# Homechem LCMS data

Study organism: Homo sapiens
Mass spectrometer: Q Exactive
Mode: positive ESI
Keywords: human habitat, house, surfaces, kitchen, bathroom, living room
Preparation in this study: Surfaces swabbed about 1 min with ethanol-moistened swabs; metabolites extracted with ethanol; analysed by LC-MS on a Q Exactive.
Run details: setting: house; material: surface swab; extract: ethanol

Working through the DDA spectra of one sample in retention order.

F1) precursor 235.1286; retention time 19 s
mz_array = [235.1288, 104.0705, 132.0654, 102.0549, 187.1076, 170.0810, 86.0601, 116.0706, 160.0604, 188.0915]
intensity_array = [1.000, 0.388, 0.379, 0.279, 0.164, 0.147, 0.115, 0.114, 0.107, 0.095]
Ion formula C9H19N2O5+; adduct and structure open. Estimated probability 0.99.
Peaks:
m/z 86.0601 C4H8NO+
m/z 102.0549 C4H8NO2+
m/z 104.0705 C4H10NO2+
m/z 116.0706 C5H10NO2+
m/z 132.0654 C5H10NO3+
m/z 160.0604 C6H10NO4+ loss of C3H9NO
m/z 170.0810 C8H12NO3+ loss of CH7NO2
m/z 187.1076 C8H15N2O3+ loss of CH4O2
m/z 188.0915 C8H14NO4+ loss of CH5NO
m/z 235.1288 C9H19N2O5+ precursor

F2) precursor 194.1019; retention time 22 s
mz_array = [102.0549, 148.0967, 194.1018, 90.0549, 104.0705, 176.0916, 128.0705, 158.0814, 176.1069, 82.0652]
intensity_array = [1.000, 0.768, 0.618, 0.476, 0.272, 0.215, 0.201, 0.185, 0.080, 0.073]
Likely formula C7H15NO5 ([M+H]+, ion C7H16NO5+). Likely class: Carboxylic acids and derivatives. Estimated probability 0.99.
Peaks:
m/z 82.0652 C5H8N+
m/z 90.0549 C3H8NO2+
m/z 102.0549 C4H8NO2+ loss of C3H8O3
m/z 104.0705 C4H10NO2+ loss of C3H6O3
m/z 128.0705 C6H10NO2+ loss of CH6O3
m/z 148.0967 C6H14NO3+ loss of CH2O2
m/z 158.0814 C7H12NO3+ loss of 2 H2O
m/z 176.0916 C7H14NO4+ loss of H2O
m/z 194.1018 C7H16NO5+ precursor

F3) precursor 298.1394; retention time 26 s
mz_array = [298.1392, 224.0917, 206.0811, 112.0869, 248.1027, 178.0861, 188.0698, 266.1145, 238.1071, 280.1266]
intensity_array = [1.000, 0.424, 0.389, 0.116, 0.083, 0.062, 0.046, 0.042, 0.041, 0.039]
Ion formula probably C13H20N3O5+. Estimated probability 0.53.
Peaks:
m/z 112.0869 C5H10N3+
m/z 178.0861 C10H12NO2+
m/z 188.0698 C11H10NO2+
m/z 206.0811 C11H12NO3+ loss of C2H8N2O2
m/z 224.0917 C11H14NO4+ loss of C2H6N2O
m/z 238.1071 C12H16NO4+ loss of CH4N2O
m/z 248.1027 C12H14N3O3+ loss of CH6O2
m/z 298.1392 C13H20N3O5+ precursor

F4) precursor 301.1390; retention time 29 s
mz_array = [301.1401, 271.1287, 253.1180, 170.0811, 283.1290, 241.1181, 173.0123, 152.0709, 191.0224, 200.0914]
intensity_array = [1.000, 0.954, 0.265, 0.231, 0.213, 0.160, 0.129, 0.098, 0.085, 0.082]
Ion formula probably C13H21N2O6+. Likely class: Carboxylic acids and derivatives. Estimated probability 0.84.
Peaks:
m/z 152.0709 C8H10NO2+
m/z 170.0811 C8H12NO3+
m/z 200.0914 C9H14NO4+
m/z 241.1181 C11H17N2O4+ loss of C2H4O2
m/z 253.1180 C12H17N2O4+ loss of CH4O2
m/z 271.1287 C12H19N2O5+ loss of CH2O
m/z 283.1290 C13H19N2O5+ loss of H2O
m/z 301.1401 C13H21N2O6+ precursor

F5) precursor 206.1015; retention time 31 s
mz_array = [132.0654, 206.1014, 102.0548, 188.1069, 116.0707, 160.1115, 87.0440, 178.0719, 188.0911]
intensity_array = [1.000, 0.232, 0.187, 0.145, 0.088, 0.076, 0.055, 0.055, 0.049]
Level 3: related to the [M+H]+ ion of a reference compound, CC(NC(CO)C(=O)O)C(=O)O, with +C2H4 (+28.0313 Da). That gives C8H15NO5 ([M+H]+). The link is tentative.
Peaks:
m/z 116.0707 C5H10NO2+ loss of C3H6O3
m/z 132.0654 C5H10NO3+ loss of C3H6O2
m/z 188.0911 C8H14NO4+ loss of H2O
m/z 206.1014 C8H16NO5+ precursor

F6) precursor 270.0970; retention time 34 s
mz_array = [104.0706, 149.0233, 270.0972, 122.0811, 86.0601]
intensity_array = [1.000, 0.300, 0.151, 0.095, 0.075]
Likely formula C12H15NO6 ([M+H]+, ion C12H16NO6+). Likely class: Benzene and substituted derivatives. Estimated probability 0.99.
Peaks:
m/z 86.0601 C4H8NO+
m/z 104.0706 C4H10NO2+
m/z 122.0811 C4H12NO3+
m/z 149.0233 C8H5O3+
m/z 270.0972 C12H16NO6+ precursor

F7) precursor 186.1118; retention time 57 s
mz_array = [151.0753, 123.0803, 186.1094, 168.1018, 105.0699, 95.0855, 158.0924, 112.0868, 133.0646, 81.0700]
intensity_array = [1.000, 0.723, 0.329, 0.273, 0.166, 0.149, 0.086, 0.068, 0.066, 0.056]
Ion formula C9H16NO3+; adduct and structure open. Estimated probability 1.00.
Peaks:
m/z 81.0700 C6H9+
m/z 95.0855 C7H11+ loss of C2H5NO3
m/z 105.0699 C8H9+ loss of CH7NO3
m/z 133.0646 C9H9O+ loss of 2 H2O + NH3
m/z 151.0753 C9H11O2+ loss of H2O + NH3
m/z 168.1018 C9H14NO2+ loss of H2O

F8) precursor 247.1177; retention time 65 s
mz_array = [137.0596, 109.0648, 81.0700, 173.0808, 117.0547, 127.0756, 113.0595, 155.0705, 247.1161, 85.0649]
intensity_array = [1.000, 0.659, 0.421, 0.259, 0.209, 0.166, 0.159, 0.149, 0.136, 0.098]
Likely formula C11H18O6 ([M+H]+, ion C11H19O6+). Estimated probability 0.75.
Peaks:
m/z 81.0700 C6H9+
m/z 85.0649 C5H9O+
m/z 109.0648 C7H9O+
m/z 113.0595 C6H9O2+
m/z 117.0547 C5H9O3+
m/z 127.0756 C7H11O2+
m/z 137.0596 C8H9O2+
m/z 155.0705 C8H11O3+ loss of C3H8O3
m/z 173.0808 C8H13O4+ loss of C3H6O2
m/z 247.1161 C11H19O6+ precursor
